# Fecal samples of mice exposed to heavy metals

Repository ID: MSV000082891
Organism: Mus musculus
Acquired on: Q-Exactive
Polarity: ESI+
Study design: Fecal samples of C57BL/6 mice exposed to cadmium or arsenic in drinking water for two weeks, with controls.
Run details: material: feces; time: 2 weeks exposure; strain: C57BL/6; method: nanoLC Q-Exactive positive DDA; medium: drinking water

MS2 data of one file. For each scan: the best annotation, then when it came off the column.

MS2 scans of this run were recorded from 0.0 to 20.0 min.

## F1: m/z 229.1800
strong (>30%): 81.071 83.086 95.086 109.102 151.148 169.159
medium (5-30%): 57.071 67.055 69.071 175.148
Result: Ion formula C13H25O3+; adduct and structure open. (p = 1.00). Retention 15.4 min.
Annotated peaks: 57.071: C4H9+ | 67.055: C5H7+ | 69.071: C5H9+ | 81.071: C6H9+ | 83.086: C6H11+ | 95.086: C7H11+ | 109.102: C8H13+ | 151.148: C11H19+ | 169.159: C11H21O+ | 175.148: C13H19+

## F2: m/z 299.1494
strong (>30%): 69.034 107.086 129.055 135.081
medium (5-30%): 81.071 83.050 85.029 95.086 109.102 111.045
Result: Likely formula C15H22O6 ([M+H]+, ion C15H23O6+). (p = 0.93). Retention 15.3 min.
Annotated peaks: 69.034: C4H5O+ | 81.071: C6H9+ | 83.050: C5H7O+ | 85.029: C4H5O2+ | 95.086: C7H11+ | 107.086: C8H11+ | 109.102: C8H13+ | 111.045: C6H7O2+ | 129.055: C6H9O3+ | 135.081: C9H11O+
Chance of each structure for C15H22O6 [M+H]+: Cc1ccc(C2OCC(O)C(C(O)C(O)CO)O2)cc1C: 14% | Cc1ccc(C2OC(CO)C(O)C(C(O)CO)O2)cc1C: 11% | Cc1ccc(C2OCC(O)C(C(O)C(O)CO)O2)c(C)c1: 5% | other: 70%

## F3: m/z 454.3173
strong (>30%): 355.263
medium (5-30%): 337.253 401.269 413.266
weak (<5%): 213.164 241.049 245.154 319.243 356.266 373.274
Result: Likely formula C25H40O6 ([M+NH4]+, ion C25H44NO6+). Class: Steroids and steroid derivatives. (p = 0.93). Retention 15.4 min.
Annotated peaks: 213.164: C16H21+ | 319.243: C24H31+ | 337.253: C24H33O+ | 355.263: C24H35O2+ | 373.274: C24H37O3+ | 401.269: C25H37O4+
Chance of each structure for C25H40O6 [M+NH4]+: CC(CCC(=O)O)C1CCC2C3C(O)CC4CC(OC=O)CCC4(C)C3CC(O)C12C (in silico): 8% | CC(CC(C(=O)O)C(=O)O)C1CCC2C3CCC4CC(O)CCC4(C)C3CC(O)C12C: 6% | other: 86%

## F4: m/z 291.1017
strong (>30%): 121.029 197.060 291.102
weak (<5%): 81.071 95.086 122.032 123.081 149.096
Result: Likely formula C19H14O3 ([M+H]+, ion C19H15O3+). Class: Benzene and substituted derivatives. (p = 0.98). Retention 15.8 min.
Annotated peaks: 121.029: C7H5O2+ | 197.060: C13H9O2+ | 291.102: C19H15O3+ precursor
Chance of each structure for C19H14O3 [M+H]+: (4-hydroxyphenyl)-(4-phenoxyphenyl)methanone, O=C(c1ccc(O)cc1)c1ccc(Oc2ccccc2)cc1: 13% | (4-hydroxyphenyl)-[4-(4-hydroxyphenyl)phenyl]methanone, O=C(c1ccc(O)cc1)c1ccc(-c2ccc(O)cc2)cc1: 9% | (2-hydroxyphenyl)-(4-phenoxyphenyl)methanone, O=C(c1ccc(Oc2ccccc2)cc1)c1ccccc1O: 7% | (4-hydroxyphenyl)-(4-hydroxy-3-phenylphenyl)methanone, O=C(c1ccc(O)cc1)c1ccc(O)c(-c2ccccc2)c1: 3% | other: 68%

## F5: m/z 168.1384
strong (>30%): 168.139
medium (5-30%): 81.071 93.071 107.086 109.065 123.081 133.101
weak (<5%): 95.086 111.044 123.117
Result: Ion formula C10H18NO+; adduct and structure open. (p = 1.00). Retention 15.3 min.
Annotated peaks: 81.071: C6H9+ | 93.071: C7H9+ | 95.086: C7H11+ | 107.086: C8H11+ | 109.065: C7H9O+ | 123.081: C8H11O+ | 123.117: C9H15+ | 133.101: C10H13+ | 168.139: C10H18NO+ precursor

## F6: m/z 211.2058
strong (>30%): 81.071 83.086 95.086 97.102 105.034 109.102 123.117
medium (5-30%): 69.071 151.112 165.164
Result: Likely formula C14H26O ([M+H]+, ion C14H27O+). (p = 0.95). Retention 15.3 min.
Annotated peaks: 69.071: C5H9+ | 81.071: C6H9+ | 83.086: C6H11+ | 95.086: C7H11+ | 97.102: C7H13+ | 109.102: C8H13+ | 123.117: C9H15+ | 165.164: C12H21+

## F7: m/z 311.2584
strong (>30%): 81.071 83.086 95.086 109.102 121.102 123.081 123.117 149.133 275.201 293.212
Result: Ion formula C19H35O3+; adduct and structure open. (p = 1.00). Retention 15.0 min.
Annotated peaks: 81.071: C6H9+ | 83.086: C6H11+ | 95.086: C7H11+ | 109.102: C8H13+ | 121.102: C9H13+ | 123.081: C8H11O+ | 123.117: C9H15+ | 149.133: C11H17+

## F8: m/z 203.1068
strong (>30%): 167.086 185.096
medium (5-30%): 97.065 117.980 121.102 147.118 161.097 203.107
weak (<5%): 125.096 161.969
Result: Ion formula C13H15O2+; adduct and structure open. (p = 0.99). Retention 15.5 min.
Annotated peaks: 97.065: C6H9O+ | 121.102: C9H13+ | 147.118: C11H15+ | 161.097: C11H13O+ | 167.086: C13H11+ | 185.096: C13H13O+ | 203.107: C13H15O2+ precursor

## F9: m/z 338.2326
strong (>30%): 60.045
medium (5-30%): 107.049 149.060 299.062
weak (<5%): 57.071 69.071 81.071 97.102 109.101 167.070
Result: Ion formula C19H32NO4+; adduct and structure open. (p = 0.98). Retention 16.2 min.
Annotated peaks: 60.045: C2H6NO+ | 107.049: C7H7O+ | 149.060: C9H9O2+

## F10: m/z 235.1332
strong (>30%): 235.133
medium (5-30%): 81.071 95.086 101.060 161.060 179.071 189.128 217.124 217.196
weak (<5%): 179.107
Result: Ion formula C14H19O3+; adduct and structure open. (p = 0.99). Retention 15.6 min.
Annotated peaks: 81.071: C6H9+ | 95.086: C7H11+ | 101.060: C5H9O2+ | 161.060: C10H9O2+ | 179.071: C10H11O3+ | 179.107: C11H15O2+ | 189.128: C13H17O+ | 217.124: C14H17O2+ | 235.133: C14H19O3+ precursor

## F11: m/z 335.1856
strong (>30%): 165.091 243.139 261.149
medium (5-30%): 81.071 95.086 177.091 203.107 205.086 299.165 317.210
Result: Ion formula C19H27O5+; adduct and structure open. Class: Benzopyrans. (p = 0.99). Retention 15.5 min.
Annotated peaks: 81.071: C6H9+ | 95.086: C7H11+ | 165.091: C10H13O2+ | 177.091: C11H13O2+ | 203.107: C13H15O2+ | 205.086: C12H13O3+ | 243.139: C16H19O2+ | 261.149: C16H21O3+ | 299.165: C19H23O3+

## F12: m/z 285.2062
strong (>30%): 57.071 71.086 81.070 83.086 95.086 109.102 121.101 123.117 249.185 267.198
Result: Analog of FA 14:1; mass difference +58.0055, +C2H2O2. Likely C16H28O4, observed as [M+H]+. The scaffold is a hypothesis. Retention 15.1 min.
Annotated peaks: 57.071: C4H9+ | 71.086: C5H11+ | 81.070: C6H9+ | 83.086: C6H11+ | 95.086: C7H11+ | 109.102: C8H13+ | 121.101: C9H13+ | 123.117: C9H15+ | 249.185: C16H25O2+ | 267.198: C16H27O3+

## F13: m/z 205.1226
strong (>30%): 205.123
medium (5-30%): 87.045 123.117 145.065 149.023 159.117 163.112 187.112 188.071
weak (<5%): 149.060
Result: Ion formula C13H17O2+; adduct and structure open. (p = 0.99). Retention 16.2 min.
Annotated peaks: 87.045: C4H7O2+ | 123.117: C9H15+ | 145.065: C10H9O+ | 149.060: C9H9O2+ | 159.117: C12H15+ | 163.112: C11H15O+ | 187.112: C13H15O+ | 205.123: C13H17O2+ precursor

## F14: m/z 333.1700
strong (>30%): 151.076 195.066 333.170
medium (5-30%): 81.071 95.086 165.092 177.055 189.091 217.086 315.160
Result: Ion formula C19H25O5+; adduct and structure open. (p = 0.99). Retention 15.7 min.
Annotated peaks: 81.071: C6H9+ | 95.086: C7H11+ | 151.076: C9H11O2+ | 165.092: C10H13O2+ | 177.055: C10H9O3+ | 189.091: C12H13O2+ | 195.066: C10H11O4+ | 217.086: C13H13O3+ | 315.160: C19H23O4+ | 333.170: C19H25O5+ precursor

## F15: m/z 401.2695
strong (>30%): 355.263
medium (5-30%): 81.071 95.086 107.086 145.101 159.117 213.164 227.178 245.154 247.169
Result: Likely formula C25H40O6 ([M+H-2H2O]+, ion C25H37O4+). Class: Steroids and steroid derivatives. (p = 0.83). Retention 15.4 min.
Annotated peaks: 81.071: C6H9+ | 95.086: C7H11+ | 107.086: C8H11+ | 145.101: C11H13+ | 159.117: C12H15+ | 213.164: C16H21+ | 245.154: C16H21O2+ | 247.169: C16H23O2+ | 355.263: C24H35O2+
Chance of each structure for C25H40O6 [M+H-2H2O]+: CC(CCC(=O)O)C1CCC2C3C(O)CC4CC(OC=O)CCC4(C)C3CC(O)C12C (in silico): 13% | other: 87%

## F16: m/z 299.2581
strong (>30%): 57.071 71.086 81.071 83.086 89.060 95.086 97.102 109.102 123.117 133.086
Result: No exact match. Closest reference: FA 18:1 ([M+H-H2O]+ 265.2526), shifted by +34.0055 (+H2O2). Ion formula C18H35O3+. The scaffold is a hypothesis. Retention 16.2 min.
Annotated peaks: 57.071: C4H9+ | 71.086: C5H11+ | 81.071: C6H9+ | 83.086: C6H11+ | 95.086: C7H11+ | 97.102: C7H13+ | 109.102: C8H13+ | 123.117: C9H15+

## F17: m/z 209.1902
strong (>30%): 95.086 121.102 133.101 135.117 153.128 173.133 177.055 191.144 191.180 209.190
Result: Ion formula C14H25O+; adduct and structure open. (p = 1.00). Retention 15.2 min.
Annotated peaks: 95.086: C7H11+ | 121.102: C9H13+ | 135.117: C10H15+ | 153.128: C10H17O+ | 191.180: C14H23+ | 209.190: C14H25O+ precursor

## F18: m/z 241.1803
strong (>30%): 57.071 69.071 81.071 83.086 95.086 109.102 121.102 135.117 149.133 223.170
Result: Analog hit: FA 14:1 | [M+H]+ | delta +13.9793 | +O -H2. That gives C14H24O3 ([M+H]+). Reads as CH2 oxidized to a carbonyl. The scaffold is a hypothesis. Retention 16.0 min.
Annotated peaks: 57.071: C4H9+ | 69.071: C5H9+ | 81.071: C6H9+ | 83.086: C6H11+ | 95.086: C7H11+ | 109.102: C8H13+ | 121.102: C9H13+ | 135.117: C10H15+ | 149.133: C11H17+ | 223.170: C14H23O2+

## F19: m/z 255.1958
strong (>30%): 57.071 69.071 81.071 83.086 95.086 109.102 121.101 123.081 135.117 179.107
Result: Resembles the [M+H-H2O]+ spectrum of 8-hydroxy-8-(3-octyloxiran-2-yl)octanoic acid (CCCCCCCCC1OC1C(O)CCCCCCC(=O)O, m/z 297.2424); the precursor differs by -C3H6. Ion formula C15H27O3+. The formula is firmer than the structure. Retention 15.7 min.
Annotated peaks: 57.071: C4H9+ | 69.071: C5H9+ | 81.071: C6H9+ | 83.086: C6H11+ | 95.086: C7H11+ | 109.102: C8H13+ | 121.101: C9H13+ | 123.081: C8H11O+ | 135.117: C10H15+

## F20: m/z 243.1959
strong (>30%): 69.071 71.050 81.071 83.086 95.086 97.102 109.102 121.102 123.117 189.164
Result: Level 3: related to FA 18:2;O, with -C4H6 (-54.0470 Da). Formula C14H26O3, [M+H]+. The scaffold is a hypothesis. Retention 15.6 min.
Annotated peaks: 69.071: C5H9+ | 71.050: C4H7O+ | 81.071: C6H9+ | 83.086: C6H11+ | 95.086: C7H11+ | 97.102: C7H13+ | 109.102: C8H13+ | 121.102: C9H13+ | 123.117: C9H15+ | 189.164: C14H21+

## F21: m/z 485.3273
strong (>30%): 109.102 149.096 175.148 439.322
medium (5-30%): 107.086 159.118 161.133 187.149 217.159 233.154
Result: Likely formula C30H44O5 ([M+H]+, ion C30H45O5+). Class: Prenol lipids. (p = 0.94). Retention 15.6 min.
Annotated peaks: 107.086: C8H11+ | 109.102: C8H13+ | 149.096: C10H13O+ | 159.118: C12H15+ | 161.133: C12H17+ | 175.148: C13H19+ | 187.149: C14H19+ | 217.159: C15H21O+ | 233.154: C15H21O2+ | 439.322: C29H43O3+

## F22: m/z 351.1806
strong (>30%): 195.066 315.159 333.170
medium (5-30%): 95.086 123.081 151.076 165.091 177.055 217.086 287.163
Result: Likely formula C19H26O6 ([M+H]+, ion C19H27O6+). (p = 0.87). Retention 15.7 min.
Annotated peaks: 95.086: C7H11+ | 123.081: C8H11O+ | 151.076: C9H11O2+ | 165.091: C10H13O2+ | 177.055: C10H9O3+ | 195.066: C10H11O4+ | 217.086: C13H13O3+ | 315.159: C19H23O4+ | 333.170: C19H25O5+

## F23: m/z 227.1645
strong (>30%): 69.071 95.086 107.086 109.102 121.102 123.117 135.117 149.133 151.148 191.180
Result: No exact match. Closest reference: MG 16:1 ([M+H-H2O]+ 311.2581), shifted by -84.0939 (-C6H12). Ion formula C13H23O3+. The link is tentative. Retention 15.7 min.
Annotated peaks: 69.071: C5H9+ | 95.086: C7H11+ | 107.086: C8H11+ | 109.102: C8H13+ | 121.102: C9H13+ | 123.117: C9H15+ | 135.117: C10H15+ | 149.133: C11H17+ | 151.148: C11H19+

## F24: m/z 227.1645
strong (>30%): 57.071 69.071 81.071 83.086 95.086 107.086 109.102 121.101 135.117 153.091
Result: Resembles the [M+H]+ spectrum of 5-Dodecanolide (CCCCCCCC1CCCC(=O)O1, m/z 199.1693); the precursor differs by +CO. That gives C13H22O3 ([M+H]+). The link is tentative. Retention 15.1 min.
Annotated peaks: 57.071: C4H9+ | 69.071: C5H9+ | 81.071: C6H9+ | 83.086: C6H11+ | 95.086: C7H11+ | 107.086: C8H11+ | 109.102: C8H13+ | 121.101: C9H13+ | 135.117: C10H15+ | 153.091: C9H13O2+

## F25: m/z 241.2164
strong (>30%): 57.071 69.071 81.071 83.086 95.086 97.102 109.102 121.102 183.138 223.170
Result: Ion formula C15H29O2+; adduct and structure open. (p = 0.99). Retention 15.5 min.
Annotated peaks: 57.071: C4H9+ | 69.071: C5H9+ | 81.071: C6H9+ | 83.086: C6H11+ | 95.086: C7H11+ | 97.102: C7H13+ | 109.102: C8H13+ | 121.102: C9H13+ | 183.138: C11H19O2+

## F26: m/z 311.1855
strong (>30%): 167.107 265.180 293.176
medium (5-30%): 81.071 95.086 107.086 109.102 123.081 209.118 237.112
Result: Ion formula C17H27O5+; adduct and structure open. (p = 0.97). Retention 15.1 min.
Annotated peaks: 81.071: C6H9+ | 95.086: C7H11+ | 107.086: C8H11+ | 109.102: C8H13+ | 123.081: C8H11O+ | 167.107: C10H15O2+ | 209.118: C12H17O3+ | 237.112: C13H17O4+ | 265.180: C16H25O3+ | 293.176: C17H25O4+

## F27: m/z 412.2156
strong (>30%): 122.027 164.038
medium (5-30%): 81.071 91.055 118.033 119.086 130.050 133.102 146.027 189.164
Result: Likely formula C21H33NO5S ([M+H]+, ion C21H34NO5S+). Class: Carboxylic acids and derivatives. (p = 0.93). Retention 15.9 min.
Annotated peaks: 81.071: C6H9+ | 91.055: C7H7+ | 118.033: C4H8NOS+ | 119.086: C9H11+ | 122.027: C3H8NO2S+ | 130.050: C5H8NO3+ | 133.102: C10H13+ | 146.027: C5H8NO2S+ | 164.038: C5H10NO3S+ | 189.164: C14H21+
Chance of each structure for C21H33NO5S [M+H]+: CCCCCCCC=CC=CC=CC(CC(=O)O)SCC(NC(C)=O)C(=O)O (in silico): 14% | CCCCCC=CC=CC=CC(CCCC(=O)O)SCC(NC(C)=O)C(=O)O (in silico): 3% | other: 83%

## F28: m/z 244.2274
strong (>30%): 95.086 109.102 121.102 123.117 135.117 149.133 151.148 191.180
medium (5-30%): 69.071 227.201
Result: Ion formula C14H30NO2+; adduct and structure open. (p = 1.00). Retention 15.7 min.
Annotated peaks: 69.071: C5H9+ | 95.086: C7H11+ | 109.102: C8H13+ | 121.102: C9H13+ | 123.117: C9H15+ | 149.133: C11H17+ | 151.148: C11H19+ | 191.180: C14H23+ | 227.201: C14H27O2+

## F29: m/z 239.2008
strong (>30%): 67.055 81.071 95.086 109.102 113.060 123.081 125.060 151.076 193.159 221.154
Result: Ion formula C15H27O2+; adduct and structure open. (p = 1.00). Retention 15.5 min.
Annotated peaks: 67.055: C5H7+ | 81.071: C6H9+ | 95.086: C7H11+ | 109.102: C8H13+ | 113.060: C6H9O2+ | 123.081: C8H11O+ | 125.060: C7H9O2+ | 193.159: C13H21O+

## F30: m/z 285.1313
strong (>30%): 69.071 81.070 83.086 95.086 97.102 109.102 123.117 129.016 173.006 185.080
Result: Likely formula C12H22O6 ([M+Na]+, ion C12H22NaO6+). (p = 0.92). Retention 16.3 min.
Annotated peaks: 69.071: C5H9+ | 81.070: C6H9+ | 83.086: C6H11+ | 95.086: C7H11+ | 97.102: C7H13+ | 109.102: C8H13+ | 123.117: C9H15+ | 129.016: C3H6NaO4+ | 173.006: C4H6NaO6+ | 185.080: C7H14NaO4+

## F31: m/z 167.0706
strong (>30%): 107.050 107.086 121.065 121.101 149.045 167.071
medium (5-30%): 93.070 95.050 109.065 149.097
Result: Likely formula C9H10O3 ([M+H]+, ion C9H11O3+). (p = 0.94). Retention 16.1 min.
Annotated peaks: 93.070: C7H9+ | 95.050: C6H7O+ | 107.050: C7H7O+ | 109.065: C7H9O+ | 121.065: C8H9O+ | 167.071: C9H11O3+ precursor

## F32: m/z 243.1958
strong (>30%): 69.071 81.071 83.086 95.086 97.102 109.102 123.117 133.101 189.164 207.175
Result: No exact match. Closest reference: 16-hydroxypalmitic acid, O=C(O)CCCCCCCCCCCCCCCO ([M+H]+ 273.2424), shifted by -30.0470 (-C2H6). That gives C14H26O3 ([M+H]+). The formula is firmer than the structure. Retention 15.3 min.
Annotated peaks: 69.071: C5H9+ | 81.071: C6H9+ | 83.086: C6H11+ | 95.086: C7H11+ | 97.102: C7H13+ | 109.102: C8H13+ | 123.117: C9H15+ | 133.101: C10H13+ | 189.164: C14H21+ | 207.175: C14H23O+

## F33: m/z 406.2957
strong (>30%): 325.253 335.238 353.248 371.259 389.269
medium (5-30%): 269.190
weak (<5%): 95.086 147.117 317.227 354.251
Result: Ion formula C24H40NO4+; adduct and structure open. Class: Steroids and steroid derivatives. (p = 1.00). Retention 15.3 min.
Annotated peaks: 325.253: C23H33O+ | 335.238: C24H31O+ | 353.248: C24H33O2+ | 371.259: C24H35O3+ | 389.269: C24H37O4+

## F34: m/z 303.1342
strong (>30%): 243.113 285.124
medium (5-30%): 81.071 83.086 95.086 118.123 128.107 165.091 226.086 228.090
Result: Likely formula C16H18N2O4 ([M+H]+, ion C16H19N2O4+). (p = 0.89). Retention 15.4 min.
Annotated peaks: 81.071: C6H9+ | 83.086: C6H11+ | 95.086: C7H11+ | 128.107: C7H14NO+ | 165.091: C10H13O2+ | 243.113: C14H15N2O2+ | 285.124: C16H17N2O3+
Chance of each structure for C16H18N2O4 [M+H]+: C=CC1=C(C)C(=CC2=C(C)C(CCC(=O)O)C(=O)N2)NC1=O: 7% | C=CC1=C(C)C(=O)NC1=CC1=C(C)C(CCC(=O)O)C(=O)N1: 5% | other: 88%

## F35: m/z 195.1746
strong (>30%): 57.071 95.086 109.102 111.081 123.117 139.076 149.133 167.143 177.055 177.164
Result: Likely formula C13H22O ([M+H]+, ion C13H23O+). (p = 0.78). Retention 15.2 min.
Annotated peaks: 57.071: C4H9+ | 95.086: C7H11+ | 109.102: C8H13+ | 111.081: C7H11O+ | 123.117: C9H15+ | 149.133: C11H17+ | 167.143: C11H19O+ | 177.164: C13H21+

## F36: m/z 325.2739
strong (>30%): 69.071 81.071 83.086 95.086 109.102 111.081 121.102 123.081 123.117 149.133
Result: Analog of FA 16:1; mass difference +70.0419, +C4H6O. That gives C20H36O3 ([M+H]+). Treat the relationship as a lead only. Retention 15.5 min.
Annotated peaks: 69.071: C5H9+ | 81.071: C6H9+ | 83.086: C6H11+ | 95.086: C7H11+ | 109.102: C8H13+ | 111.081: C7H11O+ | 121.102: C9H13+ | 123.117: C9H15+ | 149.133: C11H17+
